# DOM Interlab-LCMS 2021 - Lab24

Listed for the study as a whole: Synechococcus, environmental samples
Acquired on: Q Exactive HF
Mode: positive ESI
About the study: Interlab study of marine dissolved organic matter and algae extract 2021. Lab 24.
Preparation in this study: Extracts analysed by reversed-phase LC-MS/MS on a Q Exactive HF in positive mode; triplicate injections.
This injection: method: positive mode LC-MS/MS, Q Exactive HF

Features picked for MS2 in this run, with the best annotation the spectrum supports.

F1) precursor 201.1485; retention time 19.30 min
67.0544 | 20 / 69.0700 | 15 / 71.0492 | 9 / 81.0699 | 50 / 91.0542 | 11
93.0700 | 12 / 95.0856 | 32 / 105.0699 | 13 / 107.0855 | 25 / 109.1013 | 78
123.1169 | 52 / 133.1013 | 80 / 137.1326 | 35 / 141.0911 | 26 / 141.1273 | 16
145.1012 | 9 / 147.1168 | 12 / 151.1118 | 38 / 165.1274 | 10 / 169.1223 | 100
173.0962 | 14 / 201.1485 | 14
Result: Composition C11H21O3+; not identified further.
Assigned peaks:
  201.1485: C11H21O3+ precursor
  169.1223: C10H17O2+ (loss of CH4O)
  165.1274: C11H17O+ (loss of 2 H2O)
  151.1118: C10H15O+ (loss of CH6O2)
  147.1168: C11H15+ (loss of 3 H2O)
  141.1273: C9H17O+ (loss of C2H4O2)
  141.0911: C8H13O2+ (loss of C3H8O)
  137.1326: C10H17+ (loss of CH2O2 + H2O)
  133.1013: C10H13+ (loss of CH8O3)
  123.1169: C9H15+ (loss of C2H6O3)
  109.1013: C8H13+ (loss of C3H8O3)
  107.0855: C8H11+ (loss of C3H10O3)
  105.0699: C8H9+ (loss of C3H12O3)
  95.0856: C7H11+
  93.0700: C7H9+
  91.0542: C7H7+
  81.0699: C6H9+
  71.0492: C4H7O+
  69.0700: C5H9+
  67.0544: C5H7+

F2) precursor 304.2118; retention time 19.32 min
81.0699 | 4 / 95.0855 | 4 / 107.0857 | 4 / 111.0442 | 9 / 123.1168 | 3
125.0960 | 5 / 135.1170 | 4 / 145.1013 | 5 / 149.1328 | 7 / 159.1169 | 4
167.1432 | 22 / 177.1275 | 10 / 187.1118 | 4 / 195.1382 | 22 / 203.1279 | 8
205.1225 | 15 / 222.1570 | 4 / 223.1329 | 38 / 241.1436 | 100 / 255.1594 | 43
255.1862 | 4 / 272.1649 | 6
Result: Likely formula C15H26O5 ([M+NH4]+, ion C15H30NO5+).
Assigned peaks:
  255.1594: C14H23O4+ (loss of CH7NO)
  241.1436: C13H21O4+ (loss of C2H9NO)
  223.1329: C13H19O3+ (loss of C2H11NO2)
  205.1225: C13H17O2+ (loss of C2H13NO3)
  203.1279: C10H19O4+
  195.1382: C12H19O2+
  187.1118: C13H15O+
  177.1275: C12H17O+
  167.1432: C11H19O+
  149.1328: C11H17+
  145.1013: C11H13+
  125.0960: C8H13O+
  111.0442: C6H7O2+
  107.0857: C8H11+
  95.0855: C7H11+
  81.0699: C6H9+

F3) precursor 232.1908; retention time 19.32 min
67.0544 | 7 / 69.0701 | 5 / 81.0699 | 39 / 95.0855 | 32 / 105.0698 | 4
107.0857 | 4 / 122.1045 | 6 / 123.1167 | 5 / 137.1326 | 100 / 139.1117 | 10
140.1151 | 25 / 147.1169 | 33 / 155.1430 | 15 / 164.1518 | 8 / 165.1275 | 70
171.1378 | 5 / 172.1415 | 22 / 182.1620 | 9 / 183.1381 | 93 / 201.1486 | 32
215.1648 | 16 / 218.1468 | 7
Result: Composition C12H26NO3+; not identified further. Class: Fatty Acyls.
Assigned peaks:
  215.1648: C12H23O3+ (loss of NH3)
  201.1486: C11H21O3+ (loss of CH5N)
  183.1381: C11H19O2+ (loss of CH7NO)
  171.1378: C10H19O2+ (loss of C2H7NO)
  165.1275: C11H17O+ (loss of CH9NO2)
  155.1430: C10H19O+ (loss of C2H7NO2)
  147.1169: C11H15+ (loss of CH11NO3)
  139.1117: C9H15O+ (loss of C3H11NO2)
  137.1326: C10H17+ (loss of C2H9NO3)
  123.1167: C9H15+
  95.0855: C7H11+
  81.0699: C6H9+
  69.0701: C5H9+
  67.0544: C5H7+

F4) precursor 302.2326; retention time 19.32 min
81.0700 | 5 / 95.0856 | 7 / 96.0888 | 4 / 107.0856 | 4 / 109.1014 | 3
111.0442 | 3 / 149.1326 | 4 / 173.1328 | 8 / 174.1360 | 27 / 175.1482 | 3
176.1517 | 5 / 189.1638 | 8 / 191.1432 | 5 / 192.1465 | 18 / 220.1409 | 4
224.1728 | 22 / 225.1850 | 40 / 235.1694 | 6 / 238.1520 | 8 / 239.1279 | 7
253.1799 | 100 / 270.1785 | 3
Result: Likely formula C16H28O4 ([M+NH4]+, ion C16H32NO4+).
Assigned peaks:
  253.1799: C15H25O3+ (loss of CH7NO)
  235.1694: C15H23O2+ (loss of CH9NO2)
  225.1850: C14H25O2+ (loss of C2H7NO2)
  191.1432: C13H19O+
  189.1638: C14H21+
  173.1328: C13H17+
  95.0856: C7H11+
  81.0700: C6H9+

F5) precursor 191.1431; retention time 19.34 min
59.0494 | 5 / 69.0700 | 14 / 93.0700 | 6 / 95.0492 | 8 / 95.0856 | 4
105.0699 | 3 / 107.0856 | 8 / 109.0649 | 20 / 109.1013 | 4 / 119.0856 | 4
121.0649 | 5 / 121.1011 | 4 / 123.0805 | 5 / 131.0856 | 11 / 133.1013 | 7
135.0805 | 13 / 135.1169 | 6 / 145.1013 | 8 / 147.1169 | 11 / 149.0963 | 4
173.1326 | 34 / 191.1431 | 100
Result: Composition C13H19O+; not identified further.
Assigned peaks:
  191.1431: C13H19O+ precursor
  173.1326: C13H17+ (loss of H2O)
  149.0963: C10H13O+ (loss of C3H6)
  147.1169: C11H15+ (loss of C2H4O)
  145.1013: C11H13+ (loss of C2H6O)
  135.1169: C10H15+ (loss of C3H4O)
  135.0805: C9H11O+ (loss of C4H8)
  133.1013: C10H13+ (loss of C3H6O)
  131.0856: C10H11+ (loss of C3H8O)
  123.0805: C8H11O+ (loss of C5H8)
  121.1011: C9H13+ (loss of C4H6O)
  121.0649: C8H9O+ (loss of C5H10)
  119.0856: C9H11+ (loss of C4H8O)
  109.1013: C8H13+ (loss of C5H6O)
  109.0649: C7H9O+ (loss of C6H10)
  107.0856: C8H11+ (loss of C5H8O)
  105.0699: C8H9+ (loss of C5H10O)
  95.0856: C7H11+ (loss of C6H8O)
  95.0492: C6H7O+ (loss of C7H12)
  93.0700: C7H9+ (loss of C6H10O)
  69.0700: C5H9+
  59.0494: C3H7O+

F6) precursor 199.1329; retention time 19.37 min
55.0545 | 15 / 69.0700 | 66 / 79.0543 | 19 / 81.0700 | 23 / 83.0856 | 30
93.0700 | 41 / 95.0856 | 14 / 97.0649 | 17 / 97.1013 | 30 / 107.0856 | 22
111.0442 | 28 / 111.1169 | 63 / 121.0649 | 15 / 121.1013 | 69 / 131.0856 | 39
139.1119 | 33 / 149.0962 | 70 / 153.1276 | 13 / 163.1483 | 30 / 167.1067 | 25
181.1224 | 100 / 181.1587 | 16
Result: Composition C11H19O3+; not identified further.
Assigned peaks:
  181.1224: C11H17O2+ (loss of H2O)
  167.1067: C10H15O2+ (loss of CH4O)
  153.1276: C10H17O+ (loss of CH2O2)
  149.0962: C10H13O+ (loss of CH6O2)
  139.1119: C9H15O+ (loss of C2H4O2)
  131.0856: C10H11+ (loss of CH8O3)
  121.1013: C9H13+ (loss of C2H6O3)
  121.0649: C8H9O+ (loss of C3H10O2)
  111.1169: C8H15+ (loss of C3H4O3)
  111.0442: C6H7O2+ (loss of C5H12O)
  107.0856: C8H11+ (loss of C3H8O3)
  97.1013: C7H13+
  97.0649: C6H9O+
  95.0856: C7H11+
  93.0700: C7H9+
  83.0856: C6H11+
  81.0700: C6H9+
  79.0543: C6H7+
  69.0700: C5H9+
  55.0545: C4H7+

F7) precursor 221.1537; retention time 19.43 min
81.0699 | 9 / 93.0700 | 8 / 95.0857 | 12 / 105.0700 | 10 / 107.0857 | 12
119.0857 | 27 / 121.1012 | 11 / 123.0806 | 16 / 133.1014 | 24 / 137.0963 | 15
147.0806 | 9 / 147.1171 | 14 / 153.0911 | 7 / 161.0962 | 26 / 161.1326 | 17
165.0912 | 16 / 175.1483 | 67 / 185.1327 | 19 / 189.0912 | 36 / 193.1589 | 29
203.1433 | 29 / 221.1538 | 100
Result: Composition C14H21O2+; not identified further.
Assigned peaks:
  221.1538: C14H21O2+ precursor
  203.1433: C14H19O+ (loss of H2O)
  193.1589: C13H21O+ (loss of CO)
  185.1327: C14H17+ (loss of 2 H2O)
  175.1483: C13H19+ (loss of CH2O2)
  165.0912: C10H13O2+ (loss of C4H8)
  161.1326: C12H17+ (loss of C2H4O2)
  161.0962: C11H13O+ (loss of C3H8O)
  153.0911: C9H13O2+ (loss of C5H8)
  147.1171: C11H15+ (loss of C3H6O2)
  147.0806: C10H11O+ (loss of C4H10O)
  137.0963: C9H13O+ (loss of C5H8O)
  133.1014: C10H13+ (loss of C4H8O2)
  123.0806: C8H11O+ (loss of C6H10O)
  121.1012: C9H13+
  119.0857: C9H11+
  107.0857: C8H11+
  105.0700: C8H9+
  95.0857: C7H11+
  93.0700: C7H9+
  81.0699: C6H9+

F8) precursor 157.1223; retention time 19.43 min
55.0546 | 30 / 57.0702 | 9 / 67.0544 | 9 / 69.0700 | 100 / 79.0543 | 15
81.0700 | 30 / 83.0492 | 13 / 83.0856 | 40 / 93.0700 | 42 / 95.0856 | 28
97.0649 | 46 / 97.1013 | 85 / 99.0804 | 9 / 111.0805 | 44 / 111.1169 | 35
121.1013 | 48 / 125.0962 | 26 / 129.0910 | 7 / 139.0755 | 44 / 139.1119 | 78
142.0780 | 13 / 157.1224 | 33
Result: Likely formula C9H16O2 ([M+H]+, ion C9H17O2+). Class: Lactones.
Assigned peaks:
  157.1224: C9H17O2+ precursor
  139.1119: C9H15O+ (loss of H2O)
  129.0910: C7H13O2+ (loss of C2H4)
  125.0962: C8H13O+ (loss of CH4O)
  121.1013: C9H13+ (loss of 2 H2O)
  111.1169: C8H15+ (loss of CH2O2)
  111.0805: C7H11O+ (loss of C2H6O)
  99.0804: C6H11O+ (loss of C3H6O)
  97.1013: C7H13+ (loss of C2H4O2)
  97.0649: C6H9O+ (loss of C3H8O)
  95.0856: C7H11+ (loss of C2H6O2)
  93.0700: C7H9+ (loss of C2H8O2)
  83.0856: C6H11+ (loss of C3H6O2)
  83.0492: C5H7O+ (loss of C4H10O)
  81.0700: C6H9+ (loss of C3H8O2)
  79.0543: C6H7+ (loss of C3H10O2)
  69.0700: C5H9+ (loss of C4H8O2)
  67.0544: C5H7+ (loss of C4H10O2)
  57.0702: C4H9+
  55.0546: C4H7+
Candidates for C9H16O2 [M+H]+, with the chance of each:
  Hept-trans-2-en-1-yl acetate, CCCCC=CCOC(C)=O (0.03)
  hex-2-en-1-yl propanoate, CCCC=CCOC(=O)CC (0.03)
  Delta-nonalactone, CCCCC1CCCC(=O)O1 (0.03)
  Allyl hexanoate, C=CCOC(=O)CCCCC (0.03)
  something else (0.88)

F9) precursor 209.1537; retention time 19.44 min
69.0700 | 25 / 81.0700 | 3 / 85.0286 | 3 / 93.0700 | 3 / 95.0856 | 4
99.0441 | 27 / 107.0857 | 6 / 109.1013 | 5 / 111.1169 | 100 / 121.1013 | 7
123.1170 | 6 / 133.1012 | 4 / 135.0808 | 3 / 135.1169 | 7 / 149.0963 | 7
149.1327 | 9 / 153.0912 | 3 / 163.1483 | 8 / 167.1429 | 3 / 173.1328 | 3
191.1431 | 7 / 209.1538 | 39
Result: Composition C13H21O2+; not identified further.
Assigned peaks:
  209.1538: C13H21O2+ precursor
  191.1431: C13H19O+ (loss of H2O)
  163.1483: C12H19+ (loss of CH2O2)
  149.1327: C11H17+ (loss of C2H4O2)
  149.0963: C10H13O+ (loss of C3H8O)
  135.1169: C10H15+ (loss of C3H6O2)
  123.1170: C9H15+ (loss of C4H6O2)
  121.1013: C9H13+ (loss of C4H8O2)
  111.1169: C8H15+ (loss of C5H6O2)
  109.1013: C8H13+
  107.0857: C8H11+
  99.0441: C5H7O2+
  69.0700: C5H9+

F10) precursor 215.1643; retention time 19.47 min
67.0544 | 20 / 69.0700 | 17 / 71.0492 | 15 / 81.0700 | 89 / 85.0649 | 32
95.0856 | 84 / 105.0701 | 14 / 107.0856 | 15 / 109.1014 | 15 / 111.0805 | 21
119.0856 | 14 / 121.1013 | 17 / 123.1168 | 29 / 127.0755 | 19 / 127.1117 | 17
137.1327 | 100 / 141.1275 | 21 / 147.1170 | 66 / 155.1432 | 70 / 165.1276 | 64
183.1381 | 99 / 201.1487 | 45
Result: Composition C12H23O3+; not identified further.
Assigned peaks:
  201.1487: C11H21O3+ (loss of CH2)
  183.1381: C11H19O2+ (loss of CH4O)
  165.1276: C11H17O+ (loss of CH6O2)
  155.1432: C10H19O+ (loss of C2H4O2)
  147.1170: C11H15+ (loss of CH8O3)
  141.1275: C9H17O+ (loss of C3H6O2)
  137.1327: C10H17+ (loss of C2H6O3)
  127.1117: C8H15O+ (loss of C4H8O2)
  127.0755: C7H11O2+ (loss of C5H12O)
  123.1168: C9H15+ (loss of C3H8O3)
  121.1013: C9H13+ (loss of C3H10O3)
  119.0856: C9H11+ (loss of C3H12O3)
  111.0805: C7H11O+
  109.1014: C8H13+
  107.0856: C8H11+
  105.0701: C8H9+
  95.0856: C7H11+
  85.0649: C5H9O+
  81.0700: C6H9+
  71.0492: C4H7O+
  69.0700: C5H9+
  67.0544: C5H7+

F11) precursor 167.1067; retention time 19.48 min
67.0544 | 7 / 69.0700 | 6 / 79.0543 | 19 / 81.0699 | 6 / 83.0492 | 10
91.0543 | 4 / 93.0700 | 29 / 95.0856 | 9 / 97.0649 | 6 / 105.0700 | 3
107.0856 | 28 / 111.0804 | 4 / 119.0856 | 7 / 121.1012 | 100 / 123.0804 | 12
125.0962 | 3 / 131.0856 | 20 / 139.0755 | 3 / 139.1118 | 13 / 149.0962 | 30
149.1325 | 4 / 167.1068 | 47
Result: Composition C10H15O2+; not identified further.
Assigned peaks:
  167.1068: C10H15O2+ precursor
  149.0962: C10H13O+ (loss of H2O)
  139.1118: C9H15O+ (loss of CO)
  131.0856: C10H11+ (loss of 2 H2O)
  123.0804: C8H11O+ (loss of C2H4O)
  121.1012: C9H13+ (loss of CH2O2)
  119.0856: C9H11+ (loss of CH4O2)
  107.0856: C8H11+ (loss of C2H4O2)
  97.0649: C6H9O+ (loss of C4H6O)
  95.0856: C7H11+ (loss of C3H4O2)
  93.0700: C7H9+ (loss of C3H6O2)
  83.0492: C5H7O+ (loss of C5H8O)
  81.0699: C6H9+ (loss of C4H6O2)
  79.0543: C6H7+ (loss of C4H8O2)
  69.0700: C5H9+ (loss of C5H6O2)
  67.0544: C5H7+

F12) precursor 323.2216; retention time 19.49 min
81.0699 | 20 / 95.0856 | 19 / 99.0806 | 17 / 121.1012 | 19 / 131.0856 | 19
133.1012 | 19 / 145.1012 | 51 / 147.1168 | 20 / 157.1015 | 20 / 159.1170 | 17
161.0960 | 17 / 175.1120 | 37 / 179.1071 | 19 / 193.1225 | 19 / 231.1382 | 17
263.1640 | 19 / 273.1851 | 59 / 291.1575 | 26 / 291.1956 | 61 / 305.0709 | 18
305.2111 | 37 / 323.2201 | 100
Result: Composition C19H31O4+; not identified further.
Assigned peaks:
  323.2201: C19H31O4+ precursor
  305.2111: C19H29O3+ (loss of H2O)
  291.1956: C18H27O3+ (loss of CH4O)
  273.1851: C18H25O2+ (loss of CH6O2)
  263.1640: C16H23O3+ (loss of C3H8O)
  193.1225: C12H17O2+
  179.1071: C11H15O2+
  175.1120: C12H15O+
  161.0960: C11H13O+
  159.1170: C12H15+
  157.1015: C12H13+
  147.1168: C11H15+
  145.1012: C11H13+
  133.1012: C10H13+
  131.0856: C10H11+
  121.1012: C9H13+
  99.0806: C6H11O+
  95.0856: C7H11+
  81.0699: C6H9+

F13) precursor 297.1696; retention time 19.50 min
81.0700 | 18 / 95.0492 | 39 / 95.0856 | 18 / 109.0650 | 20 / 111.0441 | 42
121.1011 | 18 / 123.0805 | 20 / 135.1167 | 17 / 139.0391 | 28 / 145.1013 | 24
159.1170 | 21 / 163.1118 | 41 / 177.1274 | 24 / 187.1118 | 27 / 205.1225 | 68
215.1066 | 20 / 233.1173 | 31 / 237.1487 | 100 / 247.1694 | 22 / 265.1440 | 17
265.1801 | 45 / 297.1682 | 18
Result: Composition C16H25O5+; not identified further.
Assigned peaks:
  297.1682: C16H25O5+ precursor
  265.1440: C15H21O4+ (loss of CH4O)
  237.1487: C14H21O3+ (loss of C2H4O2)
  233.1173: C14H17O3+ (loss of C2H8O2)
  215.1066: C14H15O2+ (loss of C2H10O3)
  205.1225: C13H17O2+ (loss of C3H8O3)
  187.1118: C13H15O+
  177.1274: C12H17O+
  163.1118: C11H15O+
  159.1170: C12H15+
  145.1013: C11H13+
  139.0391: C7H7O3+
  135.1167: C10H15+
  123.0805: C8H11O+
  121.1011: C9H13+
  111.0441: C6H7O2+
  109.0650: C7H9O+
  95.0856: C7H11+
  95.0492: C6H7O+
  81.0700: C6H9+

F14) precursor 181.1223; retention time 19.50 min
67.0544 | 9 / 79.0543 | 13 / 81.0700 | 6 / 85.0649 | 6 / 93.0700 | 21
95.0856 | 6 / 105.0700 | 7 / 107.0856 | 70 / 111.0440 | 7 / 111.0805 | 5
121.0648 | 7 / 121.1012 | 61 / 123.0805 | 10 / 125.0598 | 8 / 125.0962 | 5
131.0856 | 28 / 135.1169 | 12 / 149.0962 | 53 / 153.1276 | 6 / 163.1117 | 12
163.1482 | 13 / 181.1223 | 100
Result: Composition C11H17O2+; not identified further.
Assigned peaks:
  181.1223: C11H17O2+ precursor
  163.1117: C11H15O+ (loss of H2O)
  153.1276: C10H17O+ (loss of CO)
  149.0962: C10H13O+ (loss of CH4O)
  135.1169: C10H15+ (loss of CH2O2)
  131.0856: C10H11+ (loss of CH6O2)
  125.0962: C8H13O+ (loss of C3H4O)
  125.0598: C7H9O2+ (loss of C4H8)
  123.0805: C8H11O+ (loss of C3H6O)
  121.1012: C9H13+ (loss of C2H4O2)
  121.0648: C8H9O+ (loss of C3H8O)
  111.0805: C7H11O+ (loss of C4H6O)
  111.0440: C6H7O2+ (loss of C5H10)
  107.0856: C8H11+ (loss of C3H6O2)
  105.0700: C8H9+ (loss of C3H8O2)
  95.0856: C7H11+ (loss of C4H6O2)
  93.0700: C7H9+ (loss of C4H8O2)
  85.0649: C5H9O+ (loss of C6H8O)
  81.0700: C6H9+
  79.0543: C6H7+
  67.0544: C5H7+

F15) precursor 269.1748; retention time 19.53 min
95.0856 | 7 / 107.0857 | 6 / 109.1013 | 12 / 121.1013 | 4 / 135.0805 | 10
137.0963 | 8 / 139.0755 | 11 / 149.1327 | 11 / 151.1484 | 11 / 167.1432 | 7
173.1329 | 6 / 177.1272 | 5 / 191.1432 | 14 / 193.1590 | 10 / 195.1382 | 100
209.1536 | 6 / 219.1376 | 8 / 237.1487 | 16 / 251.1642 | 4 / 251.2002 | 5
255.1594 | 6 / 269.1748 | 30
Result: Composition C15H25O4+; not identified further.
Assigned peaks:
  269.1748: C15H25O4+ precursor
  255.1594: C14H23O4+ (loss of CH2)
  251.1642: C15H23O3+ (loss of H2O)
  237.1487: C14H21O3+ (loss of CH4O)
  219.1376: C14H19O2+ (loss of CH6O2)
  209.1536: C13H21O2+ (loss of C2H4O2)
  195.1382: C12H19O2+ (loss of C3H6O2)
  193.1590: C13H21O+ (loss of C2H4O3)
  191.1432: C13H19O+ (loss of C2H6O3)
  177.1272: C12H17O+ (loss of C3H8O3)
  173.1329: C13H17+ (loss of C2H8O4)
  167.1432: C11H19O+
  151.1484: C11H19+
  149.1327: C11H17+
  139.0755: C8H11O2+
  137.0963: C9H13O+
  135.0805: C9H11O+
  121.1013: C9H13+
  109.1013: C8H13+
  107.0857: C8H11+
  95.0856: C7H11+

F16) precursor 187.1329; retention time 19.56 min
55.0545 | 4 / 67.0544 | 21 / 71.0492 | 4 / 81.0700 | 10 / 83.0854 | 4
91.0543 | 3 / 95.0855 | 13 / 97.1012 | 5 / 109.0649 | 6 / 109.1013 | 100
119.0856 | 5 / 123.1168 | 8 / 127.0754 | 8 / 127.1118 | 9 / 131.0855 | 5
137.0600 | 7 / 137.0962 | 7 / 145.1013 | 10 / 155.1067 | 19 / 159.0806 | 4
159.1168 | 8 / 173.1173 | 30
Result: Likely formula C10H18O3 ([M+H]+, ion C10H19O3+).
Assigned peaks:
  173.1173: C9H17O3+ (loss of CH2)
  155.1067: C9H15O2+ (loss of CH4O)
  137.0962: C9H13O+ (loss of CH6O2)
  127.1118: C8H15O+ (loss of C2H4O2)
  127.0754: C7H11O2+ (loss of C3H8O)
  123.1168: C9H15+ (loss of CH2O2 + H2O)
  119.0856: C9H11+ (loss of CH8O3)
  109.1013: C8H13+ (loss of C2H6O3)
  109.0649: C7H9O+ (loss of C3H10O2)
  97.1012: C7H13+ (loss of C3H6O3)
  95.0855: C7H11+ (loss of C3H8O3)
  81.0700: C6H9+
  67.0544: C5H7+
Candidates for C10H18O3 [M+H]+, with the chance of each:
  Methyl 9-oxononanoate, COC(=O)CCCCCCCC=O (0.17)
  something else (0.83)

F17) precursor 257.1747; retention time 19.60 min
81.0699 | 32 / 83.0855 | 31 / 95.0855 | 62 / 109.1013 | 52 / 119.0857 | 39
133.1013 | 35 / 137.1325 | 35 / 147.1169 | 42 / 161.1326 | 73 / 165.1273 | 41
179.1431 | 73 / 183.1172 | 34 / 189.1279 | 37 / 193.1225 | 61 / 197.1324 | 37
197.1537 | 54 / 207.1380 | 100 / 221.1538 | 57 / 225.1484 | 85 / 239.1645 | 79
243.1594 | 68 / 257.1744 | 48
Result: Composition C14H25O4+; not identified further.
Assigned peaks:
  257.1744: C14H25O4+ precursor
  243.1594: C13H23O4+ (loss of CH2)
  239.1645: C14H23O3+ (loss of H2O)
  225.1484: C13H21O3+ (loss of CH4O)
  221.1538: C14H21O2+ (loss of 2 H2O)
  207.1380: C13H19O2+ (loss of CH6O2)
  197.1537: C12H21O2+ (loss of C2H4O2)
  193.1225: C12H17O2+ (loss of C2H8O2)
  189.1279: C13H17O+ (loss of CH8O3)
  179.1431: C12H19O+ (loss of C2H6O3)
  165.1273: C11H17O+ (loss of C3H8O3)
  161.1326: C12H17+ (loss of C2H8O4)
  147.1169: C11H15+
  137.1325: C10H17+
  133.1013: C10H13+
  119.0857: C9H11+
  109.1013: C8H13+
  95.0855: C7H11+
  83.0855: C6H11+
  81.0699: C6H9+

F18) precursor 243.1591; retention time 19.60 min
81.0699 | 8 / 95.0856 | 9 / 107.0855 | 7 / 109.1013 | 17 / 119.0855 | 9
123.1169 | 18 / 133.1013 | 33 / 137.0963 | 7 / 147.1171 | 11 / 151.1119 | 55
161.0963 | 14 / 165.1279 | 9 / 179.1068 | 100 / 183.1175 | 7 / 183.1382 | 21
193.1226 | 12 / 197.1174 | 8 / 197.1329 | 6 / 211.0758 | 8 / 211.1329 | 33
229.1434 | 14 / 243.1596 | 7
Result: Composition C13H23O4+; not identified further.
Assigned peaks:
  243.1596: C13H23O4+ precursor
  229.1434: C12H21O4+ (loss of CH2)
  211.1329: C12H19O3+ (loss of CH4O)
  197.1174: C11H17O3+ (loss of C2H6O)
  193.1226: C12H17O2+ (loss of CH6O2)
  183.1382: C11H19O2+ (loss of C2H4O2)
  179.1068: C11H15O2+ (loss of C2H8O2)
  165.1279: C11H17O+ (loss of C2H6O3)
  161.0963: C11H13O+ (loss of C2H10O3)
  151.1119: C10H15O+ (loss of C3H8O3)
  147.1171: C11H15+ (loss of C2H8O4)
  137.0963: C9H13O+
  133.1013: C10H13+
  123.1169: C9H15+
  119.0855: C9H11+
  109.1013: C8H13+
  107.0855: C8H11+
  95.0856: C7H11+
  81.0699: C6H9+

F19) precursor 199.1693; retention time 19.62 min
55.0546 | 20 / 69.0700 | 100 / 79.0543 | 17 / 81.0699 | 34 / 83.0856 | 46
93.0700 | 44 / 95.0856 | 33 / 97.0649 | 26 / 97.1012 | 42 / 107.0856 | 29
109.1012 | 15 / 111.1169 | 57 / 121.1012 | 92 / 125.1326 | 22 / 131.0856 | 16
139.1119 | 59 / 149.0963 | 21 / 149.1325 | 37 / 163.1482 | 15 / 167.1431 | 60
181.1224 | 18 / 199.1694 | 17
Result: Composition C12H23O2+; not identified further.
Assigned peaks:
  199.1694: C12H23O2+ precursor
  167.1431: C11H19O+ (loss of CH4O)
  163.1482: C12H19+ (loss of 2 H2O)
  149.1325: C11H17+ (loss of CH6O2)
  139.1119: C9H15O+ (loss of C3H8O)
  125.1326: C9H17+ (loss of C3H6O2)
  121.1012: C9H13+ (loss of C3H10O2)
  111.1169: C8H15+ (loss of C4H8O2)
  109.1012: C8H13+ (loss of C4H10O2)
  107.0856: C8H11+ (loss of C4H12O2)
  97.1012: C7H13+
  97.0649: C6H9O+
  95.0856: C7H11+
  93.0700: C7H9+
  83.0856: C6H11+
  81.0699: C6H9+
  79.0543: C6H7+
  69.0700: C5H9+
  55.0546: C4H7+

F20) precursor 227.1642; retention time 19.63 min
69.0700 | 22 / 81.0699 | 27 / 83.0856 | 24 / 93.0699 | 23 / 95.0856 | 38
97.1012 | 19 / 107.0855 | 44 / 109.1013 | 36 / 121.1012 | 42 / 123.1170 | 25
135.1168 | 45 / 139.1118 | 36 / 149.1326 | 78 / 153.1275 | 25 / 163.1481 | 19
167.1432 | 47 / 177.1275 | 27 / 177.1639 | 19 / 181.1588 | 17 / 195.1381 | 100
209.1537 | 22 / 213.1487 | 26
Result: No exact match. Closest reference: Methyl jasmonate, CCC=CCC1C(=O)CCC1CC(=O)OC ([M+H]+ 225.1485), shifted by +2.0157 (+H2). (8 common, 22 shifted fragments) So [M+H]+ of C13H22O3. Most simply two more hydrogens (a reduced form), position undetermined. The formula is firmer than the structure.
Assigned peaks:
  209.1537: C13H21O2+ (loss of H2O)
  195.1381: C12H19O2+ (loss of CH4O)
  177.1275: C12H17O+ (loss of CH6O2)
  167.1432: C11H19O+ (loss of C2H4O2)
  163.1481: C12H19+ (loss of CH2O2 + H2O)
  153.1275: C10H17O+ (loss of C3H6O2)
  149.1326: C11H17+ (loss of C2H6O3)
  135.1168: C10H15+ (loss of C3H8O3)
  123.1170: C9H15+
  121.1012: C9H13+
  109.1013: C8H13+
  107.0855: C8H11+
  97.1012: C7H13+
  95.0856: C7H11+
  93.0699: C7H9+
  83.0856: C6H11+
  81.0699: C6H9+
  69.0700: C5H9+

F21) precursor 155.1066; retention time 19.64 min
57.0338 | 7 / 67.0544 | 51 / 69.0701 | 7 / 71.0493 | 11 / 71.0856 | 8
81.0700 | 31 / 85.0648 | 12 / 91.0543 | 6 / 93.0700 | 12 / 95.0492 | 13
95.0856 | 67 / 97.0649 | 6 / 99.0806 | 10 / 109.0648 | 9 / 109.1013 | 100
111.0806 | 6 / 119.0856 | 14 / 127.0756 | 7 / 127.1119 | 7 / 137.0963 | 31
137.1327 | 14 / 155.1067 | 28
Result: Likely formula C9H14O2 ([M+H]+, ion C9H15O2+).
Assigned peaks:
  155.1067: C9H15O2+ precursor
  137.0963: C9H13O+ (loss of H2O)
  127.1119: C8H15O+ (loss of CO)
  127.0756: C7H11O2+ (loss of C2H4)
  119.0856: C9H11+ (loss of 2 H2O)
  111.0806: C7H11O+ (loss of C2H4O)
  109.1013: C8H13+ (loss of CH2O2)
  109.0648: C7H9O+ (loss of C2H6O)
  99.0806: C6H11O+ (loss of C3H4O)
  97.0649: C6H9O+ (loss of C3H6O)
  95.0856: C7H11+ (loss of C2H4O2)
  95.0492: C6H7O+ (loss of C3H8O)
  93.0700: C7H9+ (loss of C2H6O2)
  91.0543: C7H7+ (loss of C2H8O2)
  85.0648: C5H9O+ (loss of C4H6O)
  81.0700: C6H9+ (loss of C3H6O2)
  71.0856: C5H11+ (loss of C4H4O2)
  71.0493: C4H7O+ (loss of C5H8O)
  69.0701: C5H9+ (loss of C4H6O2)
  67.0544: C5H7+ (loss of C4H8O2)
  57.0338: C3H5O+ (loss of C6H10O)
Candidates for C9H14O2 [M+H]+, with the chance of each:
  5-pent-1-enyloxolan-2-one, CCCC=CC1CCC(=O)O1 (0.18)
  something else (0.82)

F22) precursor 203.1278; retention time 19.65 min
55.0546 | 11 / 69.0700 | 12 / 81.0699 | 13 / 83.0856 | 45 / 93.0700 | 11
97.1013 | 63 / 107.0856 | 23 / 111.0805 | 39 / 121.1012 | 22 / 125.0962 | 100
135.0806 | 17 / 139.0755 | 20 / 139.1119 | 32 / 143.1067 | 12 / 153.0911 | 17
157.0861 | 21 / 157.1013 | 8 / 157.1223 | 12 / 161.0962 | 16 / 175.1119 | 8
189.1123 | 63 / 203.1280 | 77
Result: Composition C10H19O4+; not identified further.
Assigned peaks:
  203.1280: C10H19O4+ precursor
  189.1123: C9H17O4+ (loss of CH2)
  157.1223: C9H17O2+ (loss of CH2O2)
  157.0861: C8H13O3+ (loss of C2H6O)
  153.0911: C9H13O2+ (loss of CH6O2)
  143.1067: C8H15O2+ (loss of C2H4O2)
  139.1119: C9H15O+ (loss of CH2O2 + H2O)
  139.0755: C8H11O2+ (loss of C2H8O2)
  135.0806: C9H11O+ (loss of CH8O3)
  125.0962: C8H13O+ (loss of C2H6O3)
  121.1012: C9H13+ (loss of CH6O4)
  111.0805: C7H11O+ (loss of C3H8O3)
  107.0856: C8H11+ (loss of C2H8O4)
  97.1013: C7H13+
  93.0700: C7H9+
  83.0856: C6H11+
  81.0699: C6H9+
  69.0700: C5H9+
  55.0546: C4H7+

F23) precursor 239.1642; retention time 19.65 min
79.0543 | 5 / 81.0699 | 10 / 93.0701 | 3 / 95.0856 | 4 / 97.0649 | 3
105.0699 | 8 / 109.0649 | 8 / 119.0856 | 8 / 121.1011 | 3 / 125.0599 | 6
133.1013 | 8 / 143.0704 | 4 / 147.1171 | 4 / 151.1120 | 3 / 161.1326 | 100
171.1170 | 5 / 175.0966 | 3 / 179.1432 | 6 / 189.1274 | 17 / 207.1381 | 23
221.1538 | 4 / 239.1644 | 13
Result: Composition C14H23O3+; not identified further. Possibly an in-source product of F17.
Assigned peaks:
  239.1644: C14H23O3+ precursor
  207.1381: C13H19O2+ (loss of CH4O)
  189.1274: C13H17O+ (loss of CH6O2)
  179.1432: C12H19O+ (loss of C2H4O2)
  171.1170: C13H15+ (loss of CH8O3)
  161.1326: C12H17+ (loss of C2H6O3)
  133.1013: C10H13+
  125.0599: C7H9O2+
  119.0856: C9H11+
  109.0649: C7H9O+
  105.0699: C8H9+
  95.0856: C7H11+
  81.0699: C6H9+
  79.0543: C6H7+

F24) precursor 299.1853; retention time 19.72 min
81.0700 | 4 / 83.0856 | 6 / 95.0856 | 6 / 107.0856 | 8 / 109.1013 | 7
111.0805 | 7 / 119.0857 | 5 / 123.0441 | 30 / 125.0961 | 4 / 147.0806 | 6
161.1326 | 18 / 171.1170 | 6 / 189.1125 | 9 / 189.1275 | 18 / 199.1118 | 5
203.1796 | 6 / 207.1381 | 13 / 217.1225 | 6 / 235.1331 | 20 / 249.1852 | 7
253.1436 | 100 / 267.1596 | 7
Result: Composition C16H27O5+; not identified further.
Assigned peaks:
  267.1596: C15H23O4+ (loss of CH4O)
  253.1436: C14H21O4+ (loss of C2H6O)
  235.1331: C14H19O3+ (loss of C2H8O2)
  217.1225: C14H17O2+ (loss of C2H10O3)
  207.1381: C13H19O2+ (loss of C3H8O3)
  203.1796: C15H23+ (loss of CH4O5)
  199.1118: C14H15O+
  189.1275: C13H17O+
  189.1125: C9H17O4+
  171.1170: C13H15+
  161.1326: C12H17+
  147.0806: C10H11O+
  125.0961: C8H13O+
  123.0441: C7H7O2+
  119.0857: C9H11+
  111.0805: C7H11O+
  109.1013: C8H13+
  107.0856: C8H11+
  95.0856: C7H11+
  83.0856: C6H11+

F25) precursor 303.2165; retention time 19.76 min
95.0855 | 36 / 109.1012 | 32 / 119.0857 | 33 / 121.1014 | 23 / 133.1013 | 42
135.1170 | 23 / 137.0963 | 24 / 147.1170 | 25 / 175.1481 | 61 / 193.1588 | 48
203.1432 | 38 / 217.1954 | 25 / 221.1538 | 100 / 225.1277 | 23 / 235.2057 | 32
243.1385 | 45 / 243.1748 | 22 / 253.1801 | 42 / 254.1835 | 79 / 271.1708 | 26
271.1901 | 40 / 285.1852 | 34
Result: Likely formula C16H30O5 ([M+H]+, ion C16H31O5+).
Assigned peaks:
  271.1901: C15H27O4+ (loss of CH4O)
  253.1801: C15H25O3+ (loss of CH6O2)
  221.1538: C14H21O2+ (loss of C2H10O3)
  203.1432: C14H19O+
  193.1588: C13H21O+
  175.1481: C13H19+
  147.1170: C11H15+
  137.0963: C9H13O+
  135.1170: C10H15+
  133.1013: C10H13+
  121.1014: C9H13+
  119.0857: C9H11+
  109.1012: C8H13+
  95.0855: C7H11+
